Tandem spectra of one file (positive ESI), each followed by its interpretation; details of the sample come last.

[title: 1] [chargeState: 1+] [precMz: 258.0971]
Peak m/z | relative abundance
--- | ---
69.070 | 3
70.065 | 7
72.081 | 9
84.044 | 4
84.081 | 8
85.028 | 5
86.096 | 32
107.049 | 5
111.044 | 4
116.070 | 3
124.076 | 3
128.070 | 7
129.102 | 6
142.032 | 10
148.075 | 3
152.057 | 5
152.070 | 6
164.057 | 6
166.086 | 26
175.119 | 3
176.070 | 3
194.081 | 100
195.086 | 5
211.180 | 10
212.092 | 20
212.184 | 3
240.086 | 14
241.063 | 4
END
Likely formula C11H15NO6 ([M+H]+, ion C11H16NO6+). Likely class: Carboxylic acids and derivatives. tR 69 s.
Candidates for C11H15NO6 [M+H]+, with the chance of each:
  7% 2-(2,7-dioxoazepan-1-yl)pentanedioic acid, O=C(O)CCC(C(=O)O)N1C(=O)CCCCC1=O
  5% 2-(4-methyl-2,6-dioxopiperidin-1-yl)pentanedioic acid, CC1CC(=O)N(C(CCC(=O)O)C(=O)O)C(=O)C1
  88% other
Peaks:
  m/z 240.086 C11H14NO5+ (H2O lost)
  m/z 212.092 C10H14NO4+ (CH2O2 lost)
  m/z 194.081 C10H12NO3+ (CH2O2 + H2O lost)
  m/z 166.086 C9H12NO2+ (C2H4O4 lost)
  m/z 152.070 C8H10NO2+ (C3H6O4 lost)
  m/z 128.070 C6H10NO2+ (C5H6O4 lost)
  m/z 111.044 C6H7O2+ (C5H9NO4 lost)
  m/z 107.049 C7H7O+ (C4H9NO5 lost)
  m/z 86.096 C5H12N+ (C6H4O6 lost)
  m/z 85.028 C4H5O2+ (C7H11NO4 lost)
  m/z 84.081 C5H10N+ (C6H6O6 lost)
  m/z 84.044 C4H6NO+ (C7H10O5 lost)
  m/z 72.081 C4H10N+ (C7H6O6 lost)
  m/z 70.065 C4H8N+ (C7H8O6 lost)

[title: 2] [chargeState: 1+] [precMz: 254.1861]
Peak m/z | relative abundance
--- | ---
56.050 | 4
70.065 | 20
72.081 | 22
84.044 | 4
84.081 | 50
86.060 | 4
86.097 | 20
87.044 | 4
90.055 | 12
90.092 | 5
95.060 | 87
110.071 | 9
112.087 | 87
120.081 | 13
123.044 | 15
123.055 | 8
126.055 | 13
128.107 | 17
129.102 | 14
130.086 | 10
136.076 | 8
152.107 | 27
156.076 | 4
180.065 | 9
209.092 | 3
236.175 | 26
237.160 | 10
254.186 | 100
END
Likely formula C13H23N3O2 ([M+H]+, ion C13H24N3O2+). tR 70 s.
Peaks:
  m/z 254.186 precursor
  m/z 237.160 C13H21N2O2+ (NH3 lost)
  m/z 236.175 C13H22N3O+ (H2O lost)
  m/z 156.076 C6H10N3O2+ (C7H14 lost)
  m/z 152.107 C9H14NO+ (C4H10N2O lost)
  m/z 136.076 C8H10NO+ (C5H14N2O lost)
  m/z 130.086 C6H12NO2+ (C7H12N2 lost)
  m/z 129.102 C6H13N2O+ (C7H11NO lost)
  m/z 128.107 C7H14NO+ (C6H10N2O lost)
  m/z 126.055 C6H8NO2+ (C7H16N2 lost)
  m/z 123.055 C6H7N2O+ (C7H17NO lost)
  m/z 123.044 C7H7O2+ (C6H17N3 lost)
  m/z 120.081 C8H10N+ (C5H14N2O2 lost)
  m/z 112.087 C5H10N3+ (C8H14O2 lost)
  m/z 110.071 C5H8N3+ (C8H16O2 lost)
  m/z 95.060 C5H7N2+ (C8H17NO2 lost)
  m/z 90.092 C4H12NO+ (C9H12N2O lost)
  m/z 90.055 C3H8NO2+ (C10H16N2 lost)
  m/z 87.044 C4H7O2+ (C9H17N3 lost)
  m/z 86.097 C5H12N+ (C8H12N2O2 lost)
  m/z 86.060 C4H8NO+ (C9H16N2O lost)
  m/z 84.081 C5H10N+ (C8H14N2O2 lost)
  m/z 84.044 C4H6NO+ (C9H18N2O lost)
  m/z 72.081 C4H10N+ (C9H14N2O2 lost)
  m/z 70.065 C4H8N+ (C9H16N2O2 lost)
  m/z 56.050 C3H6N+ (C10H18N2O2 lost)

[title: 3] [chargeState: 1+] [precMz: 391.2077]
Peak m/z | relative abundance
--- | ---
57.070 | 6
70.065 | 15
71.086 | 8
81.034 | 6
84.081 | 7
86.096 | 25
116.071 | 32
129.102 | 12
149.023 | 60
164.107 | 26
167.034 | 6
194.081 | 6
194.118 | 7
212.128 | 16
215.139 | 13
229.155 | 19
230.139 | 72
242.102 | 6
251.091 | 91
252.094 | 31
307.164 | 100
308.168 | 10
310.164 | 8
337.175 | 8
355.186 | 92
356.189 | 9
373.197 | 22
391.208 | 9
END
Likely formula C17H30N2O8 ([M+H]+, ion C17H31N2O8+). Likely class: Carboxylic acids and derivatives. tR 70 s.
Candidates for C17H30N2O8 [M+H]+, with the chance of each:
  15% CC(C)CC(NCC(=O)C(O)C(O)C(O)CO)C(=O)N1CCCC1C(=O)O (in silico)
  85% other
Peaks:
  m/z 391.208 precursor
  m/z 373.197 C17H29N2O7+ (H2O lost)
  m/z 355.186 C17H27N2O6+ (2 H2O lost)
  m/z 337.175 C17H25N2O5+ (3 H2O lost)
  m/z 310.164 C16H24NO5+ (CH7NO3 lost)
  m/z 307.164 C16H23N2O4+ (CH8O4 lost)
  m/z 242.102 C11H16NO5+ (C6H15NO3 lost)
  m/z 230.139 C11H20NO4+ (C6H11NO4 lost)
  m/z 229.155 C11H21N2O3+ (C6H10O5 lost)
  m/z 215.139 C10H19N2O3+ (C7H12O5 lost)
  m/z 212.128 C11H18NO3+ (C6H13NO5 lost)
  m/z 194.118 C11H16NO2+ (C6H15NO6 lost)
  m/z 194.081 C10H12NO3+ (C7H19NO5 lost)
  m/z 167.034 C8H7O4+
  m/z 164.107 C10H14NO+
  m/z 149.023 C8H5O3+
  m/z 129.102 C6H13N2O+
  m/z 116.071 C5H10NO2+
  m/z 86.096 C5H12N+
  m/z 84.081 C5H10N+
  m/z 81.034 C5H5O+
  m/z 71.086 C5H11+
  m/z 70.065 C4H8N+
  m/z 57.070 C4H9+

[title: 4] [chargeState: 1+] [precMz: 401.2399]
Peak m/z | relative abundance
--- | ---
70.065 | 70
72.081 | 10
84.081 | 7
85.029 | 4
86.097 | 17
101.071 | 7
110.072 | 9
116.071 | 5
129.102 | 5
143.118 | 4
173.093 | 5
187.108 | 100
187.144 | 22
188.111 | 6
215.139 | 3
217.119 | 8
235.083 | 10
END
Likely formula C18H32N4O6 ([M+H]+, ion C18H33N4O6+). Likely class: Polypeptides. tR 70 s.
Candidates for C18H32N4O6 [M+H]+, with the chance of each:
  8% CCC(C)C(NC(=O)C(N)C(C)O)C(=O)N1CCCC1C(=O)NC(C)C(=O)O (in silico)
  6% CC(C)CC(NC(=O)C(N)C(C)O)C(=O)N1CCCC1C(=O)NC(C)C(=O)O (in silico)
  86% other
Peaks:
  m/z 217.119 C9H17N2O4+ (C9H16N2O2 lost)
  m/z 187.144 C9H19N2O2+
  m/z 187.108 C8H15N2O3+
  m/z 173.093 C7H13N2O3+
  m/z 129.102 C6H13N2O+
  m/z 116.071 C5H10NO2+
  m/z 110.072 C5H8N3+
  m/z 101.071 C4H9N2O+
  m/z 86.097 C5H12N+
  m/z 85.029 C4H5O2+
  m/z 84.081 C5H10N+
  m/z 72.081 C4H10N+
  m/z 70.065 C4H8N+

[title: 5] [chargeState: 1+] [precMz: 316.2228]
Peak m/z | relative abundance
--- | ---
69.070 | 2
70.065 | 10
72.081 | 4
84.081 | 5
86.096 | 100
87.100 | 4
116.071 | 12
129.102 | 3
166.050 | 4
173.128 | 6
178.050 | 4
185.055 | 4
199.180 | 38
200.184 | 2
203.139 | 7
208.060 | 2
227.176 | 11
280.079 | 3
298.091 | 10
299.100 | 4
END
Likely formula C15H29N3O4 ([M+H]+, ion C15H30N3O4+). tR 71 s.
Peaks:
  m/z 227.176 C12H23N2O2+ (C3H7NO2 lost)
  m/z 203.139 C9H19N2O3+ (C6H11NO lost)
  m/z 199.180 C11H23N2O+ (C4H7NO3 lost)
  m/z 173.128 C8H17N2O2+ (C7H13NO2 lost)
  m/z 116.071 C5H10NO2+
  m/z 86.096 C5H12N+
  m/z 84.081 C5H10N+
  m/z 72.081 C4H10N+
  m/z 70.065 C4H8N+

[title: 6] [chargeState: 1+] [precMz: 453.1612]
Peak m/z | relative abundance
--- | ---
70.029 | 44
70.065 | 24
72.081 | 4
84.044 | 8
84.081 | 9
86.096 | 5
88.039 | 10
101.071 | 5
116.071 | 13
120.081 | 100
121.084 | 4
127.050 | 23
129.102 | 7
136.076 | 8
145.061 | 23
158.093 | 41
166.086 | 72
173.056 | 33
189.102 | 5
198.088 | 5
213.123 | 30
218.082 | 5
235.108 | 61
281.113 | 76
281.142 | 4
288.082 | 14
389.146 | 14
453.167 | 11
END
Likely formula C19H24N4O9 ([M+H]+, ion C19H25N4O9+). Likely class: Polypeptides. tR 72 s.
Candidates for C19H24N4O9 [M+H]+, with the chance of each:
  13% NC(CC(=O)O)C(=O)NCC(=O)NC(CC(=O)O)C(=O)NC(Cc1ccccc1)C(=O)O (in silico)
  3% NC(CC(=O)O)C(=O)NCC(=O)NC(CC(=O)NC(Cc1ccccc1)C(=O)O)C(=O)O (in silico)
  84% other
Peaks:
  m/z 453.167 precursor
  m/z 389.146 C18H21N4O6+ (CH2O2 + H2O lost)
  m/z 288.082 C10H14N3O7+ (C9H11NO2 lost)
  m/z 281.113 C13H17N2O5+ (C6H8N2O4 lost)
  m/z 235.108 C12H15N2O3+
  m/z 218.082 C12H12NO3+
  m/z 213.123 C10H17N2O3+
  m/z 198.088 C8H12N3O3+
  m/z 189.102 C11H13N2O+
  m/z 173.056 C6H9N2O4+
  m/z 166.086 C9H12NO2+
  m/z 158.093 C6H12N3O2+
  m/z 145.061 C5H9N2O3+
  m/z 136.076 C8H10NO+
  m/z 129.102 C6H13N2O+
  m/z 127.050 C5H7N2O2+
  m/z 120.081 C8H10N+
  m/z 116.071 C5H10NO2+
  m/z 101.071 C4H9N2O+
  m/z 88.039 C3H6NO2+
  m/z 86.096 C5H12N+
  m/z 84.081 C5H10N+
  m/z 84.044 C4H6NO+
  m/z 72.081 C4H10N+
  m/z 70.065 C4H8N+
  m/z 70.029 C3H4NO+

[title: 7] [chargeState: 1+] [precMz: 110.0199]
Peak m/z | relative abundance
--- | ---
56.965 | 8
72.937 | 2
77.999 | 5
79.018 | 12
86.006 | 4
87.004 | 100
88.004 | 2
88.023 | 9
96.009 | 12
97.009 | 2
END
No confident match or formula. tR 72 s.

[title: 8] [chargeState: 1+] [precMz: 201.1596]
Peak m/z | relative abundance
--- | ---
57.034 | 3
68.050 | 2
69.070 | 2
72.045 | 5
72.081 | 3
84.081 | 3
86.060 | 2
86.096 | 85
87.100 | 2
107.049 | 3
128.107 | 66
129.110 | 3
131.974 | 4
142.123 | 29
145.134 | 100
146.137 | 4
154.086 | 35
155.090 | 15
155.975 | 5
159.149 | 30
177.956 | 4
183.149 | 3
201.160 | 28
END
Level 2: C10H20N2O2 | [M+H]+ | CCC(=O)NCCCCCNC(C)=O Stereochemistry is not determined. tR 72 s.
Peaks:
  m/z 201.160 precursor
  m/z 183.149 C10H19N2O+ (H2O lost)
  m/z 159.149 C8H19N2O+ (C2H2O lost)
  m/z 145.134 C7H17N2O+ (C3H4O lost)
  m/z 142.123 C8H16NO+ (C2H5NO lost)
  m/z 128.107 C7H14NO+ (C3H7NO lost)
  m/z 86.096 C5H12N+ (C5H9NO2 lost)
  m/z 86.060 C4H8NO+ (C6H13NO lost)
  m/z 84.081 C5H10N+ (C5H11NO2 lost)
  m/z 72.081 C4H10N+ (C6H11NO2 lost)
  m/z 72.045 C3H6NO+ (C7H15NO lost)
  m/z 69.070 C5H9+ (C5H12N2O2 lost)
  m/z 57.034 C3H5O+ (C7H16N2O lost)

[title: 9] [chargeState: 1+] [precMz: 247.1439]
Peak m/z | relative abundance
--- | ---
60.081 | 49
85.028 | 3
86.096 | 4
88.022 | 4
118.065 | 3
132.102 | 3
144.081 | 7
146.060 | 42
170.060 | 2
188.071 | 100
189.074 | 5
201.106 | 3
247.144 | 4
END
Neutral formula C14H18N2O2 ([M+H]+); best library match Hypaphorine, SMILES [N+](C)(C)(C)C(Cc1c[nH]c2ccccc12)C(=O)[O-]. No standard was run, so an isomer is possible. tR 73 s.
Peaks:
  m/z 247.144 precursor
  m/z 188.071 C11H10NO2+ (C3H9N lost)
  m/z 170.060 C11H8NO+ (C3H11NO lost)
  m/z 146.060 C9H8NO+ (C5H11NO lost)
  m/z 144.081 C10H10N+ (C4H9NO2 lost)
  m/z 118.065 C8H8N+ (C6H11NO2 lost)
  m/z 60.081 C3H10N+ protonated trimethylamine

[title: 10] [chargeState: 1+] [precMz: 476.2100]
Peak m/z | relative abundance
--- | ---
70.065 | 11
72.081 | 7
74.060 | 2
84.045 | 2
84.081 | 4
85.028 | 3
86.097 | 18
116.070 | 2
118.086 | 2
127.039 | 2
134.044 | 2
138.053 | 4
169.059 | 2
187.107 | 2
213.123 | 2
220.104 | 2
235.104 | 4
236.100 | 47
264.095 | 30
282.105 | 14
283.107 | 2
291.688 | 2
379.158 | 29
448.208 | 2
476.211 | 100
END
Likely formula C20H31N5O7 ([M+Na]+, ion C20H31N5NaO7+). Likely class: Polypeptides. tR 75 s.
Candidates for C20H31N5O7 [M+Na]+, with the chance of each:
  11% NC(=O)CCC(NC(=O)C1CC(O)CN1)C(=O)N1CCCC1C(=O)N1CCCC1C(=O)O (in silico)
  6% CC(=O)NC(C)C(=O)NC(CCC(N)=O)C(=O)N1CCCC1C(=O)N1CCCC1C(=O)O (in silico)
  83% other
Peaks:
  m/z 476.211 precursor
  m/z 379.158 C15H24N4NaO6+ (C5H7NO lost)
  m/z 264.095 C10H15N3NaO4+
  m/z 236.100 C9H15N3NaO3+
  m/z 235.104 C7H15N4O5+
  m/z 220.104 C6H14N5O4+
  m/z 213.123 C10H17N2O3+
  m/z 187.107 C8H15N2O3+
  m/z 169.059 C5H10N2NaO3+
  m/z 138.053 C5H9NNaO2+
  m/z 127.039 C6H7O3+
  m/z 116.070 C5H10NO2+
  m/z 86.097 C5H12N+
  m/z 85.028 C4H5O2+
  m/z 84.081 C5H10N+
  m/z 84.045 C4H6NO+
  m/z 74.060 C3H8NO+
  m/z 72.081 C4H10N+
  m/z 70.065 C4H8N+

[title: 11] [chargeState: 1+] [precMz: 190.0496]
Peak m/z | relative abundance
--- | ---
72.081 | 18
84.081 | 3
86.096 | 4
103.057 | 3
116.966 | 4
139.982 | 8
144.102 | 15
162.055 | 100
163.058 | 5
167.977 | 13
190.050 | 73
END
Likely formula C10H7NO3 ([M+H]+, ion C10H8NO3+). tR 76 s.
Candidates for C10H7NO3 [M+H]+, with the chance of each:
  40% Kynurenic acid, O=C(O)c1cc(=O)c2ccccc2[nH]1
  8% 8-hydroxy-2-quinolinecarboxylic acid, O=C(O)c1ccc2cccc(O)c2n1
  52% other
Peaks:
  m/z 190.050 precursor
  m/z 162.055 C9H8NO2+ (CO lost)

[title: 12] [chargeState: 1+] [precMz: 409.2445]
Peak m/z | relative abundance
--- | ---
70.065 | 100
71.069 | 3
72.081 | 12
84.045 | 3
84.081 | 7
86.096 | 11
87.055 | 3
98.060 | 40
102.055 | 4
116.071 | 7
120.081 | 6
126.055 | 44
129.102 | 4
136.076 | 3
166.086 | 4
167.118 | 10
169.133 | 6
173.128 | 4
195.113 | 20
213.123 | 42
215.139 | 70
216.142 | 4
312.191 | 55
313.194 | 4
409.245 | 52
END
Likely formula C20H32N4O5 ([M+H]+, ion C20H33N4O5+). Likely class: Polypeptides. tR 77 s.
Candidates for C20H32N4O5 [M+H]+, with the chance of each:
  22% CC(C)C(NC(=O)C1CCCN1C(=O)C1CCCN1C(=O)C1CCCN1)C(=O)O (in silico)
  78% other
Peaks:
  m/z 409.245 precursor
  m/z 312.191 C15H26N3O4+ (C5H7NO lost)
  m/z 215.139 C10H19N2O3+ (C10H14N2O2 lost)
  m/z 213.123 C10H17N2O3+ (C10H16N2O2 lost)
  m/z 195.113 C10H15N2O2+
  m/z 169.133 C9H17N2O+
  m/z 167.118 C9H15N2O+
  m/z 166.086 C9H12NO2+
  m/z 126.055 C6H8NO2+
  m/z 120.081 C8H10N+
  m/z 116.071 C5H10NO2+
  m/z 98.060 C5H8NO+
  m/z 86.096 C5H12N+
  m/z 84.081 C5H10N+
  m/z 72.081 C4H10N+
  m/z 70.065 C4H8N+

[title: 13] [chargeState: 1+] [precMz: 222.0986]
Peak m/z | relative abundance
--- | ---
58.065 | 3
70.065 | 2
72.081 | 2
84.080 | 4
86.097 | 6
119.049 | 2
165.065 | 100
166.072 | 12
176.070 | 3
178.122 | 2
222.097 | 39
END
Likely formula C9H11N5O2 ([M+H]+, ion C9H12N5O2+). Likely class: Pteridines and derivatives. tR 77 s.
Candidates, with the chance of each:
  30% Isosepiapterin, CCC(=O)C1=Nc2c([nH]c(N)nc2=O)NC1 as [M+H]+
  7% Dihydrobiopterin, CC(O)C(O)C1=Nc2c([nH]c(N)nc2=O)NC1 as [M+H-H2O]+
  63% other
Peaks:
  m/z 222.097 precursor
  m/z 166.072 C6H8N5O+ (C3H4O lost)
  m/z 165.065 C6H7N5O+•

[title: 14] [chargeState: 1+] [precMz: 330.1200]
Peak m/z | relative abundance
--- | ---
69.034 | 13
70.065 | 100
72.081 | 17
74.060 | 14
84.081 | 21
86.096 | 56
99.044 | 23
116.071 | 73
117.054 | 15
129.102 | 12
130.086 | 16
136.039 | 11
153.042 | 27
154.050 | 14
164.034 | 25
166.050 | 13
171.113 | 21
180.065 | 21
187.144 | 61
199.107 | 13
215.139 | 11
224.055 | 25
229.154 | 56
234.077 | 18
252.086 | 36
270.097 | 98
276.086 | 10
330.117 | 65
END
Likely formula C14H19NO8 ([M+H]+, ion C14H20NO8+). tR 78 s.
Peaks:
  m/z 330.117 precursor
  m/z 276.086 C14H14NO5+ (3 H2O lost)
  m/z 270.097 C12H16NO6+ (C2H4O2 lost)
  m/z 252.086 C12H14NO5+ (C2H6O3 lost)
  m/z 234.077 C12H12NO4+ (C2H8O4 lost)
  m/z 224.055 C10H10NO5+ (C4H10O3 lost)
  m/z 180.065 C9H10NO3+ (C5H10O5 lost)
  m/z 166.050 C8H8NO3+ (C6H12O5 lost)
  m/z 164.034 C8H6NO3+ (C6H14O5 lost)
  m/z 154.050 C7H8NO3+ (C7H12O5 lost)
  m/z 153.042 C7H7NO3+•
  m/z 136.039 C7H6NO2+ (C7H14O6 lost)
  m/z 130.086 C6H12NO2+
  m/z 117.054 C5H9O3+
  m/z 116.071 C5H10NO2+
  m/z 99.044 C5H7O2+
  m/z 86.096 C5H12N+
  m/z 84.081 C5H10N+
  m/z 74.060 C3H8NO+
  m/z 72.081 C4H10N+
  m/z 70.065 C4H8N+
  m/z 69.034 C4H5O+

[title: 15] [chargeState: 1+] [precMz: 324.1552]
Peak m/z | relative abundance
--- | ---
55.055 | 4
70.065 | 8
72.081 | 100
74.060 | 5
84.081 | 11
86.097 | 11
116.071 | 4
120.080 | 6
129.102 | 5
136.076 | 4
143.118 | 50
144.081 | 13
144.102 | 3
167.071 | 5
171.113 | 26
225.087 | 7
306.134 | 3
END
C15H22N3O5+ fits the precursor and fragments; [M+H]+ of C15H21N3O5. Structure not assigned. tR 79 s.
Peaks:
  m/z 225.087 C10H13N2O4+ (C5H9NO lost)
  m/z 171.113 C8H15N2O2+ (C7H7NO3 lost)
  m/z 167.071 C9H11O3+ (C6H11N3O2 lost)
  m/z 144.081 C10H10N+ (C5H12N2O5 lost)
  m/z 143.118 C7H15N2O+ (C8H7NO4 lost)
  m/z 129.102 C6H13N2O+ (C9H9NO4 lost)
  m/z 120.080 C8H10N+
  m/z 116.071 C5H10NO2+
  m/z 86.097 C5H12N+
  m/z 84.081 C5H10N+
  m/z 74.060 C3H8NO+
  m/z 72.081 C4H10N+
  m/z 70.065 C4H8N+

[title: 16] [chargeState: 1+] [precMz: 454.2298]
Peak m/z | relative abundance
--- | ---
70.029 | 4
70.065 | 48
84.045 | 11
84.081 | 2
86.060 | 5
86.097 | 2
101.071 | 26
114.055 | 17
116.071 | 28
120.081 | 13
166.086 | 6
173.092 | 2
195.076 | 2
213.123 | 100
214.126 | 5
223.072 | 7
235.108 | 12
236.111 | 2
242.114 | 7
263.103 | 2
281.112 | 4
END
Likely formula C20H31N5O7 ([M+H]+, ion C20H32N5O7+). Likely class: Polypeptides. tR 79 s.
Candidates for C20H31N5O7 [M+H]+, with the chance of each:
  22% CC(=O)NC(C)C(=O)NC(CCC(N)=O)C(=O)N1CCCC1C(=O)N1CCCC1C(=O)O (in silico)
  78% other
Peaks:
  m/z 281.112 C13H17N2O5+ (C7H15N3O2 lost)
  m/z 242.114 C10H16N3O4+
  m/z 235.108 C12H15N2O3+
  m/z 223.072 C10H11N2O4+
  m/z 213.123 C10H17N2O3+
  m/z 166.086 C9H12NO2+
  m/z 120.081 C8H10N+
  m/z 116.071 C5H10NO2+
  m/z 114.055 C5H8NO2+
  m/z 101.071 C4H9N2O+
  m/z 86.060 C4H8NO+
  m/z 84.045 C4H6NO+
  m/z 70.065 C4H8N+
  m/z 70.029 C3H4NO+

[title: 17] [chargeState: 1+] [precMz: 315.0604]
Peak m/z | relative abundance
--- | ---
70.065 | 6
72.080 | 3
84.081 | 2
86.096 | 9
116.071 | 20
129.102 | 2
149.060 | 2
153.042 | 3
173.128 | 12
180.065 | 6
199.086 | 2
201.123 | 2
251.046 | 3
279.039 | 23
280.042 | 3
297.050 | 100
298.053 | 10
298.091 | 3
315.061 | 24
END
Likely formula C15H10N2O6 ([M+H]+, ion C15H11N2O6+). tR 80 s.
Peaks:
  m/z 315.061 precursor
  m/z 297.050 C15H9N2O5+ (H2O lost)

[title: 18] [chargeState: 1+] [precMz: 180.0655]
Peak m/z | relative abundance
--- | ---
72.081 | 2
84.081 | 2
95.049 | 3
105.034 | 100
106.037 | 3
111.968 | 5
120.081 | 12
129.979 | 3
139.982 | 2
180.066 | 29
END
Ion formula C9H10NO3+; adduct and structure open. Likely class: Benzene and substituted derivatives. tR 81 s.
Peaks:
  m/z 180.066 precursor
  m/z 105.034 C7H5O+ (C2H5NO2 lost)

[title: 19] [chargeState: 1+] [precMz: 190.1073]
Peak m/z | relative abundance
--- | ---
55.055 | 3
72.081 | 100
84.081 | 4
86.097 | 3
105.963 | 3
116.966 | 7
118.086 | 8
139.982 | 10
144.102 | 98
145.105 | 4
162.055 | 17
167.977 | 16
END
Ion formula C8H16NO4+; adduct and structure open. Likely class: Carboxylic acids and derivatives. tR 81 s.
Peaks:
  m/z 144.102 C7H14NO2+ (CH2O2 lost)
  m/z 118.086 C5H12NO2+ (C3H4O2 lost)
  m/z 72.081 C4H10N+ (C4H6O4 lost)

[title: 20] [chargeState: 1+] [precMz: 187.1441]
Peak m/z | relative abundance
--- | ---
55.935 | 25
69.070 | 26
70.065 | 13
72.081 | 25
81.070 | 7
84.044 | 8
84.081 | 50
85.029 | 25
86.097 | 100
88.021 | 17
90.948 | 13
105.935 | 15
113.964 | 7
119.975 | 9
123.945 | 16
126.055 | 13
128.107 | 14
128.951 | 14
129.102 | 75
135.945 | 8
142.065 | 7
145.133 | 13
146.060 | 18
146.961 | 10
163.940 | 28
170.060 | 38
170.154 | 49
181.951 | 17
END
Ion formula C9H19N2O2+; adduct and structure open. tR 81 s.
Peaks:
  m/z 145.133 C7H17N2O+ (C2H2O lost)
  m/z 129.102 C6H13N2O+ (C3H6O lost)
  m/z 128.107 C7H14NO+ (C2H5NO lost)
  m/z 86.097 C5H12N+ (C4H7NO2 lost)
  m/z 85.029 C4H5O2+ (C5H14N2 lost)
  m/z 84.081 C5H10N+ (C4H9NO2 lost)
  m/z 84.044 C4H6NO+ (C5H13NO lost)
  m/z 81.070 C6H9+ (C3H10N2O2 lost)
  m/z 72.081 C4H10N+ (C5H9NO2 lost)
  m/z 70.065 C4H8N+ (C5H11NO2 lost)
  m/z 69.070 C5H9+ (C4H10N2O2 lost)

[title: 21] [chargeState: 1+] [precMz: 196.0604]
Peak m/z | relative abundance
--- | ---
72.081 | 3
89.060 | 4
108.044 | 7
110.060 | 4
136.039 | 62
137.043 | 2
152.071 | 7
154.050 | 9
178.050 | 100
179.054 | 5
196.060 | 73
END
Likely formula C9H9NO4 ([M+H]+, ion C9H10NO4+). tR 83 s.
Peaks:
  m/z 196.060 precursor
  m/z 178.050 C9H8NO3+ (H2O lost)
  m/z 154.050 C7H8NO3+ (C2H2O lost)
  m/z 152.071 C8H10NO2+ (CO2 lost)
  m/z 136.039 C7H6NO2+ (C2H4O2 lost)
  m/z 108.044 C6H6NO+ (C3H4O3 lost)

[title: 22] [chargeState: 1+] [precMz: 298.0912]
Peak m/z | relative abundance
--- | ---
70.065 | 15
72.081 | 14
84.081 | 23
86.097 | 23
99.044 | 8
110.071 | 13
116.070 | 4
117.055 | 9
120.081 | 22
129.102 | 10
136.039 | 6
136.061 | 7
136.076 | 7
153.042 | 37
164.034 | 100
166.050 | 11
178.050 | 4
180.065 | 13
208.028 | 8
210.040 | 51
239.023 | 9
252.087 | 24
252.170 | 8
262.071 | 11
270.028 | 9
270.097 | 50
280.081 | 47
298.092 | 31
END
Ion formula C13H16NO7+; adduct and structure open. tR 83 s.
Peaks:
  m/z 298.092 precursor
  m/z 280.081 C13H14NO6+ (H2O lost)
  m/z 270.097 C12H16NO6+ (CO lost)
  m/z 262.071 C13H12NO5+ (2 H2O lost)
  m/z 252.087 C12H14NO5+ (CH2O2 lost)
  m/z 210.040 C9H8NO5+ (C4H8O2 lost)
  m/z 180.065 C9H10NO3+ (C4H6O4 lost)
  m/z 178.050 C9H8NO3+ (C4H8O4 lost)
  m/z 166.050 C8H8NO3+ (C5H8O4 lost)
  m/z 164.034 C8H6NO3+ (C5H10O4 lost)
  m/z 153.042 C7H7NO3+•
  m/z 136.076 C8H10NO+ (C5H6O6 lost)
  m/z 136.039 C7H6NO2+ (C6H10O5 lost)
  m/z 120.081 C8H10N+ (C5H6O7 lost)
  m/z 117.055 C5H9O3+ (C8H7NO4 lost)
  m/z 116.070 C5H10NO2+ (C8H6O5 lost)
  m/z 99.044 C5H7O2+ (C8H9NO5 lost)
  m/z 86.097 C5H12N+
  m/z 84.081 C5H10N+
  m/z 72.081 C4H10N+
  m/z 70.065 C4H8N+

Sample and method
Organism: Homo sapiens
Acquired on: Q Exactive
Preparation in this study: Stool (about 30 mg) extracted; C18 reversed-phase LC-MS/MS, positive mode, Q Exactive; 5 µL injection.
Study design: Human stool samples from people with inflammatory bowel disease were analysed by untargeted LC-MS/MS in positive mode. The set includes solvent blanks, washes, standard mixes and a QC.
Clinical group: inflammatory bowel disease
Material: feces
Method: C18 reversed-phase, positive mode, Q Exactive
Title: SEED - Hyperbaric
Keywords: stool
